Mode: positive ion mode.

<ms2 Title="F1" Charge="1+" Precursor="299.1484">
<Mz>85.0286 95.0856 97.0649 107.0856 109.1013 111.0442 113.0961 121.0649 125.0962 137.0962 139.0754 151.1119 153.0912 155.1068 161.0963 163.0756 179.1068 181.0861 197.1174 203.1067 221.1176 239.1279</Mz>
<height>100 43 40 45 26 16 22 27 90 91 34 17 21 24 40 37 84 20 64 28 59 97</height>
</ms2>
Ion C15H23O6+, likely [M+H]+ of C15H22O6; structure open. Eluted at 356 s.
Peak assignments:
- 85.0286 = C4H5O2+
- 95.0856 = C7H11+
- 97.0649 = C6H9O+
- 107.0856 = C8H11+
- 109.1013 = C8H13+
- 111.0442 = C6H7O2+
- 113.0961 = C7H13O+
- 121.0649 = C8H9O+
- 125.0962 = C8H13O+
- 137.0962 = C9H13O+
- 139.0754 = C8H11O2+
- 151.1119 = C10H15O+
- 153.0912 = C9H13O2+
- 155.1068 = C9H15O2+
- 161.0963 = C11H13O+
- 163.0756 = C10H11O2+
- 179.1068 = C11H15O2+
- 181.0861 = C10H13O3+
- 197.1174 = C11H17O3+
- 203.1067 = C13H15O2+ (C2H8O4 lost)
- 221.1176 = C13H17O3+ (C2H6O3 lost)
- 239.1279 = C13H19O4+ (C2H4O2 lost)

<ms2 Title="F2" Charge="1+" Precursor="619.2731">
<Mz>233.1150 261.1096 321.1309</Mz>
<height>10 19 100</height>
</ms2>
Ion formula C30H44NaO12+; adduct and structure open. Eluted at 357 s.
Peak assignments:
- 233.1150 = C12H18NaO3+
- 261.1096 = C13H18NaO4+
- 321.1309 = C15H22NaO6+

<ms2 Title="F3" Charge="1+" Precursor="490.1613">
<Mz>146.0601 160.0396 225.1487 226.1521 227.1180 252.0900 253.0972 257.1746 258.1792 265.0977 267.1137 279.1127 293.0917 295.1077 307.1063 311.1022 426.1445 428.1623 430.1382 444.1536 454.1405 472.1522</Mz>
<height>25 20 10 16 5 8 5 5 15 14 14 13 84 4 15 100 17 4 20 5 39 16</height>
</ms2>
Ion C26H24N3O7+, likely [M+H]+ of C26H23N3O7; structure open. Eluted at 359 s.
Peak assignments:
- 146.0601 = C9H8NO+
- 160.0396 = C9H6NO2+
- 227.1180 = C14H15N2O+
- 253.0972 = C15H13N2O2+
- 265.0977 = C16H13N2O2+
- 267.1137 = C16H15N2O2+
- 279.1127 = C17H15N2O2+
- 293.0917 = C17H13N2O3+
- 295.1077 = C17H15N2O3+
- 307.1063 = C15H17NO6+•
- 311.1022 = C17H15N2O4+
- 426.1445 = C25H20N3O4+ (CH2O2 + H2O lost)
- 428.1623 = C25H22N3O4+ (CH2O3 lost)
- 454.1405 = C26H20N3O5+ (2 H2O lost)
- 472.1522 = C26H22N3O6+ (H2O lost)

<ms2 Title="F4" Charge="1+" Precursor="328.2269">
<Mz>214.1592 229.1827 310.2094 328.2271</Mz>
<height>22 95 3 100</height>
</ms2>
Ion formula probably C21H30NO2+. Eluted at 360 s.
Peak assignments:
- 214.1592 = C15H20N+
- 229.1827 = C16H23N+•
- 328.2271 = C21H30NO2+ (precursor)

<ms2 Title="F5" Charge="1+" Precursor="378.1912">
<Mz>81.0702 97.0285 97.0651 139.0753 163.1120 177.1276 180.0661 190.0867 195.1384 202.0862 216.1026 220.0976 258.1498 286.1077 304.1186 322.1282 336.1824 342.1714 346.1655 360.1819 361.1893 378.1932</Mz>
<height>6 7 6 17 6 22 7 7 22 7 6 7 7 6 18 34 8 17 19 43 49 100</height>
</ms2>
Ion formula C20H28NO6+; adduct and structure open. Eluted at 362 s.
Peak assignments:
- 81.0702 = C6H9+
- 97.0285 = C5H5O2+
- 97.0651 = C6H9O+
- 139.0753 = C8H11O2+
- 163.1120 = C11H15O+
- 177.1276 = C12H17O+
- 180.0661 = C9H10NO3+
- 190.0867 = C11H12NO2+
- 195.1384 = C12H19O2+
- 202.0862 = C12H12NO2+
- 216.1026 = C13H14NO2+
- 220.0976 = C12H14NO3+
- 258.1498 = C16H20NO2+
- 304.1186 = C16H18NO5+ (C4H10O lost)
- 322.1282 = C16H20NO6+ (C4H8 lost)
- 342.1714 = C20H24NO4+ (2 H2O lost)
- 346.1655 = C19H24NO5+ (CH4O lost)
- 360.1819 = C20H26NO5+ (H2O lost)
- 361.1893 = C20H27NO5+•
- 378.1932 = C20H28NO6+ (precursor)

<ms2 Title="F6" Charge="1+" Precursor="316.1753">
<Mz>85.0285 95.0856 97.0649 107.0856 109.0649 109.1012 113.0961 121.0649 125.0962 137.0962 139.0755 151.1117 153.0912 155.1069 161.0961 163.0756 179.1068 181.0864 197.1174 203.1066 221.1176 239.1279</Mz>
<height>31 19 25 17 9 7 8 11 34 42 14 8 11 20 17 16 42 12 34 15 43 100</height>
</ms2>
Ion formula C15H26NO6+; adduct and structure open. Eluted at 363 s.
Peak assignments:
- 85.0285 = C4H5O2+
- 95.0856 = C7H11+
- 97.0649 = C6H9O+
- 107.0856 = C8H11+
- 109.0649 = C7H9O+
- 109.1012 = C8H13+
- 113.0961 = C7H13O+
- 121.0649 = C8H9O+
- 125.0962 = C8H13O+
- 137.0962 = C9H13O+
- 139.0755 = C8H11O2+
- 151.1117 = C10H15O+
- 153.0912 = C9H13O2+
- 155.1069 = C9H15O2+
- 161.0961 = C11H13O+
- 163.0756 = C10H11O2+
- 179.1068 = C11H15O2+
- 181.0864 = C10H13O3+
- 197.1174 = C11H17O3+
- 203.1066 = C13H15O2+
- 221.1176 = C13H17O3+ (C2H9NO3 lost)
- 239.1279 = C13H19O4+ (C2H7NO2 lost)

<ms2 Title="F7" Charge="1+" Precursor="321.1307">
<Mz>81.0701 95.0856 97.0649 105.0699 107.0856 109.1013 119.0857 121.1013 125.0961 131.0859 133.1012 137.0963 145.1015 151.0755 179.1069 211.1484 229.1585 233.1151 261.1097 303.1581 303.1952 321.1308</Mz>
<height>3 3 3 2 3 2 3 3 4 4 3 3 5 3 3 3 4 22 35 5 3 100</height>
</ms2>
Ion C15H22NaO6+, likely [M+Na]+ of C15H22O6; structure open. Eluted at 367 s.
Peak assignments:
- 81.0701 = C6H9+
- 95.0856 = C7H11+
- 97.0649 = C6H9O+
- 105.0699 = C8H9+
- 107.0856 = C8H11+
- 109.1013 = C8H13+
- 119.0857 = C9H11+
- 121.1013 = C9H13+
- 125.0961 = C8H13O+
- 131.0859 = C10H11+
- 133.1012 = C10H13+
- 137.0963 = C9H13O+
- 145.1015 = C11H13+
- 151.0755 = C9H11O2+
- 179.1069 = C11H15O2+
- 233.1151 = C12H18NaO3+ (C3H4O3 lost)
- 261.1097 = C13H18NaO4+ (C2H4O2 lost)
- 321.1308 = C15H22NaO6+ (precursor)

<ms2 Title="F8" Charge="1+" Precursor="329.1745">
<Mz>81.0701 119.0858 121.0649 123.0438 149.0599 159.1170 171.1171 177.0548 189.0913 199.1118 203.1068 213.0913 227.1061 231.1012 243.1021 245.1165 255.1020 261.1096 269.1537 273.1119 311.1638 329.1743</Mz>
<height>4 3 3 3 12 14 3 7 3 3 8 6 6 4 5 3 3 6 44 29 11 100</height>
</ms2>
Ion formula C20H25O4+; adduct and structure open. Eluted at 367 s.
Peak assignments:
- 81.0701 = C6H9+
- 119.0858 = C9H11+
- 121.0649 = C8H9O+
- 123.0438 = C7H7O2+
- 149.0599 = C9H9O2+
- 159.1170 = C12H15+
- 171.1171 = C13H15+
- 177.0548 = C10H9O3+
- 189.0913 = C12H13O2+
- 199.1118 = C14H15O+
- 203.1068 = C13H15O2+
- 213.0913 = C14H13O2+
- 227.1061 = C15H15O2+
- 231.1012 = C14H15O3+ (C6H10O lost)
- 243.1021 = C15H15O3+ (C5H10O lost)
- 245.1165 = C15H17O3+ (C5H8O lost)
- 255.1020 = C16H15O3+ (C4H10O lost)
- 269.1537 = C18H21O2+ (C2H4O2 lost)
- 273.1119 = C16H17O4+ (C4H8 lost)
- 311.1638 = C20H23O3+ (H2O lost)
- 329.1743 = C20H25O4+ (precursor)

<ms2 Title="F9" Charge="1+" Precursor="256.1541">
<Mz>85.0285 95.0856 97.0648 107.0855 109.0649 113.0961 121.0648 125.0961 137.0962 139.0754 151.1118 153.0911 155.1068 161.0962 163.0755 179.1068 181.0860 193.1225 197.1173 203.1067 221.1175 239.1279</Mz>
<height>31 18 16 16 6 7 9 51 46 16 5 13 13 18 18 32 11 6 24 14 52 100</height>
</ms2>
Ion C13H22NO4+, likely [M+NH4]+ of C13H18O4; structure open. Eluted at 367 s.
Peak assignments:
- 85.0285 = C4H5O2+
- 95.0856 = C7H11+
- 97.0648 = C6H9O+
- 107.0855 = C8H11+
- 109.0649 = C7H9O+
- 113.0961 = C7H13O+
- 121.0648 = C8H9O+
- 125.0961 = C8H13O+
- 137.0962 = C9H13O+
- 139.0754 = C8H11O2+
- 151.1118 = C10H15O+
- 153.0911 = C9H13O2+
- 155.1068 = C9H15O2+
- 161.0962 = C11H13O+ (C2H9NO3 lost)
- 163.0755 = C10H11O2+ (C3H11NO2 lost)
- 179.1068 = C11H15O2+ (C2H7NO2 lost)
- 181.0860 = C10H13O3+ (C3H9NO lost)
- 193.1225 = C12H17O2+ (CH5NO2 lost)
- 197.1173 = C11H17O3+ (C2H5NO lost)
- 203.1067 = C13H15O2+ (2 H2O + NH3 lost)
- 221.1175 = C13H17O3+ (H2O + NH3 lost)
- 239.1279 = C13H19O4+ (NH3 lost)

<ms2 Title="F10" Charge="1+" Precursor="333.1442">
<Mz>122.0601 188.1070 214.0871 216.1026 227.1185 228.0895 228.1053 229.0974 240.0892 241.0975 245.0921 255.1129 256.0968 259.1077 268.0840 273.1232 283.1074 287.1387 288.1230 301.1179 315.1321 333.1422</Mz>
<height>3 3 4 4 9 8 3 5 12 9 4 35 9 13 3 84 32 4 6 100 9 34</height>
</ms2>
Ion C17H21N2O5+, likely [M+H]+ of C17H20N2O5; structure open. Eluted at 367 s.
Peak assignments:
- 214.0871 = C13H12NO2+
- 216.1026 = C13H14NO2+
- 227.1185 = C14H15N2O+
- 229.0974 = C13H13N2O2+
- 240.0892 = C14H12N2O2+•
- 241.0975 = C14H13N2O2+ (C3H8O3 lost)
- 245.0921 = C13H13N2O3+ (C4H8O2 lost)
- 255.1129 = C15H15N2O2+ (C2H6O3 lost)
- 256.0968 = C15H14NO3+ (C2H7NO2 lost)
- 259.1077 = C14H15N2O3+ (C3H6O2 lost)
- 273.1232 = C15H17N2O3+ (C2H4O2 lost)
- 283.1074 = C16H15N2O3+ (CH6O2 lost)
- 287.1387 = C16H19N2O3+ (CH2O2 lost)
- 288.1230 = C16H18NO4+ (CH3NO lost)
- 301.1179 = C16H17N2O4+ (CH4O lost)
- 333.1422 = C17H21N2O5+ (precursor)

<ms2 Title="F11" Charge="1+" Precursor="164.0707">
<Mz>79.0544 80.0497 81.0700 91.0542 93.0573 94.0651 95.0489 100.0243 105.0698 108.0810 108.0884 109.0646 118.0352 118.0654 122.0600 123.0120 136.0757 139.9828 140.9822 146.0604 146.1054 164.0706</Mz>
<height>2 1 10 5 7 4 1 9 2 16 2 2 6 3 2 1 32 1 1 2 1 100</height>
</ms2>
Ion formula C9H10NO2+; adduct and structure open. Eluted at 371 s.
Peak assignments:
- 79.0544 = C6H7+ (C3H3NO2 lost)
- 80.0497 = C5H6N+ (C4H4O2 lost)
- 81.0700 = C6H9+ (C3HNO2 lost)
- 91.0542 = C7H7+ (C2H3NO2 lost)
- 93.0573 = C6H7N+•
- 94.0651 = C6H8N+ (C3H2O2 lost)
- 105.0698 = C8H9+ (CHNO2 lost)
- 108.0810 = C7H10N+ (C2O2 lost)
- 109.0646 = C7H9O+ (C2HNO lost)
- 118.0654 = C8H8N+ (CH2O2 lost)
- 122.0600 = C7H8NO+ (C2H2O lost)
- 136.0757 = C8H10NO+ (CO lost)
- 146.0604 = C9H8NO+ (H2O lost)
- 164.0706 = C9H10NO2+ (precursor)

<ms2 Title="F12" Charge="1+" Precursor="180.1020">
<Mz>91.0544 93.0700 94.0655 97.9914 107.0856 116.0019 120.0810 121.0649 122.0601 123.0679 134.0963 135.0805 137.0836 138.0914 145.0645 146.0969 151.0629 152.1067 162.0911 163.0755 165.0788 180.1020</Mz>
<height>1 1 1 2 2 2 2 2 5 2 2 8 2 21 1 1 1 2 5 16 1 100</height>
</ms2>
Ion C10H14NO2+, likely [M+H]+ of C10H13NO2; structure open. Eluted at 382 s.
Peak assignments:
- 91.0544 = C7H7+ (C3H7NO2 lost)
- 93.0700 = C7H9+ (C3H5NO2 lost)
- 94.0655 = C6H8N+ (C4H6O2 lost)
- 107.0856 = C8H11+ (C2H3NO2 lost)
- 120.0810 = C8H10N+ (C2H4O2 lost)
- 121.0649 = C8H9O+ (C2H5NO lost)
- 122.0601 = C7H8NO+ (C3H6O lost)
- 134.0963 = C9H12N+ (CH2O2 lost)
- 135.0805 = C9H11O+ (CH3NO lost)
- 138.0914 = C8H12NO+ (C2H2O lost)
- 145.0645 = C10H9O+ (H2O + NH3 lost)
- 152.1067 = C9H14NO+ (CO lost)
- 162.0911 = C10H12NO+ (H2O lost)
- 163.0755 = C10H11O2+ (NH3 lost)
- 180.1020 = C10H14NO2+ (precursor)

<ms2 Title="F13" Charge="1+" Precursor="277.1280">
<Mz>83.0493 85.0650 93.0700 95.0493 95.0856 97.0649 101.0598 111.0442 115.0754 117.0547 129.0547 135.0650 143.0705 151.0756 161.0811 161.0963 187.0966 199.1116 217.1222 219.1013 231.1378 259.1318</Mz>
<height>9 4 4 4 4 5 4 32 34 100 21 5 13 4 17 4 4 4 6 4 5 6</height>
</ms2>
Ion C12H21O7+, likely [M+H]+ of C12H20O7; structure open. Eluted at 382 s.
Peak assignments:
- 83.0493 = C5H7O+
- 95.0493 = C6H7O+
- 97.0649 = C6H9O+
- 111.0442 = C6H7O2+
- 115.0754 = C6H11O2+
- 117.0547 = C5H9O3+
- 129.0547 = C6H9O3+
- 135.0650 = C5H11O4+
- 143.0705 = C7H11O3+
- 161.0811 = C7H13O4+

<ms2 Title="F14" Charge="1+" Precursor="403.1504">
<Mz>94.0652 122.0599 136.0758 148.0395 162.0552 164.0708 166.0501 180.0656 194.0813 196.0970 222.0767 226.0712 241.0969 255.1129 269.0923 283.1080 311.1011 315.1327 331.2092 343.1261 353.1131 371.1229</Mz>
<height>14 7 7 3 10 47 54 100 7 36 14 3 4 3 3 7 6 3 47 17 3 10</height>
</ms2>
Ion C20H23N2O7+, likely [M+H]+ of C20H22N2O7; structure open. Eluted at 387 s.
Peak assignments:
- 94.0652 = C6H8N+
- 122.0599 = C7H8NO+
- 136.0758 = C8H10NO+
- 162.0552 = C9H8NO2+
- 164.0708 = C9H10NO2+
- 166.0501 = C8H8NO3+
- 180.0656 = C9H10NO3+
- 194.0813 = C10H12NO3+
- 196.0970 = C10H14NO3+
- 222.0767 = C11H12NO4+
- 283.1080 = C16H15N2O3+
- 371.1229 = C19H19N2O6+ (CH4O lost)

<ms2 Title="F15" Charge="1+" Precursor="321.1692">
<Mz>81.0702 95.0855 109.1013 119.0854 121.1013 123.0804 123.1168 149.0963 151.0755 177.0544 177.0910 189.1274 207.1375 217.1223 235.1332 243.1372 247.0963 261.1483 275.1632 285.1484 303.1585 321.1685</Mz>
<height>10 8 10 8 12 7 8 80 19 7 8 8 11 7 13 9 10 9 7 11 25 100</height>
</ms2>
Ion formula C18H25O5+; adduct and structure open. Eluted at 388 s.
Peak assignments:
- 81.0702 = C6H9+
- 95.0855 = C7H11+
- 109.1013 = C8H13+
- 119.0854 = C9H11+
- 121.1013 = C9H13+
- 123.0804 = C8H11O+
- 123.1168 = C9H15+
- 149.0963 = C10H13O+
- 151.0755 = C9H11O2+
- 177.0544 = C10H9O3+
- 177.0910 = C11H13O2+
- 189.1274 = C13H17O+
- 207.1375 = C13H19O2+
- 217.1223 = C14H17O2+
- 235.1332 = C14H19O3+ (C4H6O2 lost)
- 243.1372 = C16H19O2+ (C2H6O3 lost)
- 247.0963 = C14H15O4+ (C4H10O lost)
- 261.1483 = C16H21O3+ (C2H4O2 lost)
- 285.1484 = C18H21O3+ (2 H2O lost)
- 303.1585 = C18H23O4+ (H2O lost)
- 321.1685 = C18H25O5+ (precursor)

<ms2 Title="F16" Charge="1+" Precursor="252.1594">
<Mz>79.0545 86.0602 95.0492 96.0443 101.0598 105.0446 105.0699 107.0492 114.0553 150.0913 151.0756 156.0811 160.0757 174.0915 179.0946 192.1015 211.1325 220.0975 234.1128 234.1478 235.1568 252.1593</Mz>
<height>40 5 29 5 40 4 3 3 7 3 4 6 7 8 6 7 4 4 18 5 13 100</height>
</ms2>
Ion formula C14H22NO3+; adduct and structure open. Eluted at 391 s.
Peak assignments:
- 79.0545 = C6H7+
- 86.0602 = C4H8NO+
- 95.0492 = C6H7O+
- 96.0443 = C5H6NO+
- 101.0598 = C5H9O2+
- 105.0699 = C8H9+
- 107.0492 = C7H7O+
- 114.0553 = C5H8NO2+
- 150.0913 = C9H12NO+
- 151.0756 = C9H11O2+
- 156.0811 = C11H10N+ (C3H12O3 lost)
- 174.0915 = C11H12NO+ (C3H10O2 lost)
- 179.0946 = C10H13NO2+•
- 192.1015 = C11H14NO2+ (C3H8O lost)
- 211.1325 = C12H19O3+ (C2H3N lost)
- 235.1568 = C14H21NO2+•
- 252.1593 = C14H22NO3+ (precursor)

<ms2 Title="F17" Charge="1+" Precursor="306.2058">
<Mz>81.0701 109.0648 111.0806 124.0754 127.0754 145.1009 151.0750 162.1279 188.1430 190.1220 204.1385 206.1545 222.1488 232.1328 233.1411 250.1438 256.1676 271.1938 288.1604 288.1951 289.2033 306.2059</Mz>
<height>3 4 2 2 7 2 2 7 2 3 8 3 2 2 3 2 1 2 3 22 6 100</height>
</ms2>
Ion C18H28NO3+, likely [M+H]+ of C18H27NO3; structure open. Eluted at 394 s.
Peak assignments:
- 81.0701 = C6H9+
- 109.0648 = C7H9O+
- 111.0806 = C7H11O+
- 124.0754 = C7H10NO+
- 127.0754 = C7H11O2+
- 145.1009 = C11H13+
- 151.0750 = C9H11O2+
- 162.1279 = C11H16N+
- 188.1430 = C13H18N+
- 190.1220 = C12H16NO+
- 204.1385 = C13H18NO+
- 206.1545 = C13H20NO+
- 222.1488 = C13H20NO2+ (C5H8O lost)
- 232.1328 = C14H18NO2+ (C4H10O lost)
- 233.1411 = C14H19NO2+•
- 250.1438 = C14H20NO3+ (C4H8 lost)
- 288.1951 = C18H26NO2+ (H2O lost)
- 289.2033 = C18H27NO2+•
- 306.2059 = C18H28NO3+ (precursor)

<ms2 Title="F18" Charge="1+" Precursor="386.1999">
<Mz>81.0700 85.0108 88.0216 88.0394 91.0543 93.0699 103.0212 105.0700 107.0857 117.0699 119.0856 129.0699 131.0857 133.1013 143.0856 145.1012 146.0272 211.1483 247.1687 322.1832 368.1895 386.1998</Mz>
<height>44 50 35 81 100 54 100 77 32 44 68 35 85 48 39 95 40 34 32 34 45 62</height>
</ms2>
Ion formula probably C19H32NO5S+. Eluted at 398 s.
Peak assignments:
- 81.0700 = C6H9+
- 85.0108 = C4H5S+
- 88.0216 = C3H6NS+
- 88.0394 = C3H6NO2+
- 91.0543 = C7H7+
- 93.0699 = C7H9+
- 103.0212 = C4H7OS+
- 105.0700 = C8H9+
- 107.0857 = C8H11+
- 117.0699 = C9H9+
- 119.0856 = C9H11+
- 129.0699 = C10H9+
- 131.0857 = C10H11+
- 133.1013 = C10H13+
- 143.0856 = C11H11+
- 145.1012 = C11H13+
- 146.0272 = C5H8NO2S+
- 211.1483 = C16H19+
- 247.1687 = C16H23O2+
- 322.1832 = C18H28NO2S+ (CH2O2 + H2O lost)
- 368.1895 = C19H30NO4S+ (H2O lost)
- 386.1998 = C19H32NO5S+ (precursor)

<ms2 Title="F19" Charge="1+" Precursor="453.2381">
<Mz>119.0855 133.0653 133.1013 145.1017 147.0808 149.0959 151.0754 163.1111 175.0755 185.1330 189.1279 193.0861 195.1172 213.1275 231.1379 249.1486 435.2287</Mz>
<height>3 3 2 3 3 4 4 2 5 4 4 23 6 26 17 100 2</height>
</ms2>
Ion formula C26H33N2O5+; adduct and structure open. Eluted at 403 s.
Peak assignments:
- 149.0959 = C10H13O+
- 175.0755 = C11H11O2+
- 189.1279 = C13H17O+
- 193.0861 = C11H13O3+
- 195.1172 = C15H15+
- 213.1275 = C15H17O+
- 231.1379 = C15H19O2+
- 249.1486 = C15H21O3+

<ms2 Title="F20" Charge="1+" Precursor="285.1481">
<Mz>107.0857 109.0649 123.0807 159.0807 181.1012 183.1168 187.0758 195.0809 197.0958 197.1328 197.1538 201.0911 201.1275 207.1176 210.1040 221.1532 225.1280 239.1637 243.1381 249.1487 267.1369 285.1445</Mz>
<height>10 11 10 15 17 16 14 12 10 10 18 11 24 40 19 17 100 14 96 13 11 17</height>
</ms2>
Ion formula C18H21O3+; adduct and structure open. Eluted at 403 s.
Peak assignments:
- 107.0857 = C8H11+
- 109.0649 = C7H9O+
- 123.0807 = C8H11O+
- 159.0807 = C11H11O+
- 181.1012 = C14H13+
- 183.1168 = C14H15+
- 187.0758 = C12H11O2+ (C6H10O lost)
- 195.0809 = C14H11O+ (C4H10O2 lost)
- 197.0958 = C14H13O+ (C4H8O2 lost)
- 197.1328 = C15H17+ (C3H4O3 lost)
- 201.0911 = C13H13O2+ (C5H8O lost)
- 201.1275 = C14H17O+ (C4H4O2 lost)
- 207.1176 = C16H15+ (C2H6O3 lost)
- 210.1040 = C15H14O+•
- 225.1280 = C16H17O+ (C2H4O2 lost)
- 243.1381 = C16H19O2+ (C2H2O lost)

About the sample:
Organism: Pseudo-nitzschia hasleana
Acquired on: Q-Exactive
Extract: unfiltered
Material: culture dissolved organic matter
Study: Pseudonitzschia Metabolomes
